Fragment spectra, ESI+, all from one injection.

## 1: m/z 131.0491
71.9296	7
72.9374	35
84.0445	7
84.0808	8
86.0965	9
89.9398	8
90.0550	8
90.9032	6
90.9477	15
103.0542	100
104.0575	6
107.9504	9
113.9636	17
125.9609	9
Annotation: The ion is C9H7O+. RT = 0.5 min.
Fragment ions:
  103.0542: C8H7+ (loss of CO)
Structure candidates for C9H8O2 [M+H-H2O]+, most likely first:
  Cinnamic acid, O=C(O)C=Cc1ccccc1 14%
  other 86%

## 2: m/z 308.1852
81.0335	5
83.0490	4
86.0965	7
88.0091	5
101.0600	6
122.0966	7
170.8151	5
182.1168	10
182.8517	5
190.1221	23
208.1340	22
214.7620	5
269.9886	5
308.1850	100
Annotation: The ion is C17H26NO4+. RT = 2.6 min.
Fragment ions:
  81.0335: C5H5O+
  83.0490: C5H7O+
  86.0965: C5H12N+
  101.0600: C5H9O2+
  122.0966: C8H12N+
  182.1168: C10H16NO2+
  190.1221: C12H16NO+
  208.1340: C12H18NO2+
  308.1850: precursor

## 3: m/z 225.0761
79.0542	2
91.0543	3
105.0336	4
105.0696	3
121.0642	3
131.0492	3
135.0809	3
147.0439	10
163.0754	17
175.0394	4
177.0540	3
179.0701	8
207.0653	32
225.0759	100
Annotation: Ion C11H13O5+, likely [M+H]+ of C11H12O5; structure open. RT = 3.4 min.
Fragment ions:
  79.0542: C6H7+
  91.0543: C7H7+
  105.0336: C7H5O+
  105.0696: C8H9+
  121.0642: C8H9O+
  131.0492: C9H7O+ (loss of C2H6O4)
  135.0809: C9H11O+ (loss of C2H2O4)
  147.0439: C9H7O2+ (loss of C2H6O3)
  163.0754: C10H11O2+ (loss of CH2O3)
  175.0394: C10H7O3+ (loss of CH6O2)
  177.0540: C10H9O3+ (loss of CH4O2)
  179.0701: C10H11O3+ (loss of CH2O2)
  207.0653: C11H11O4+ (loss of H2O)
  225.0759: precursor
Structure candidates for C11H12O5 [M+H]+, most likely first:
  Multiforisin A, CC=Cc1oc(=O)c(CO)c(OC)c1C=O 27%
  Erinaceolactone F, COc1cc2c(c(O)c1CCO)COC2=O 13%
  other 60%

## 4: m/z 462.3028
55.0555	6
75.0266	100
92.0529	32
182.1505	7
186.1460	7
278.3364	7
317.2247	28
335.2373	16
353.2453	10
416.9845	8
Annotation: The ion is C27H44NO3S+. This ion alone may not settle the call. RT = 4.8 min.
Fragment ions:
  75.0266: C3H7S+
  92.0529: C3H10NS+
  335.2373: C24H31O+

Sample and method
Source: Rattus norvegicus
MS platform: Q Exactive
Study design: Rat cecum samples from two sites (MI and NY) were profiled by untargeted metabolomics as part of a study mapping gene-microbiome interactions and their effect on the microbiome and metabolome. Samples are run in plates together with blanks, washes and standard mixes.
This injection: extract: 50% MeOH; setting: site MI; method: C18 reverse phase, positive mode, Q Exactive; material: cecum
Study: CMI - SEED - Cecum Metabolomics
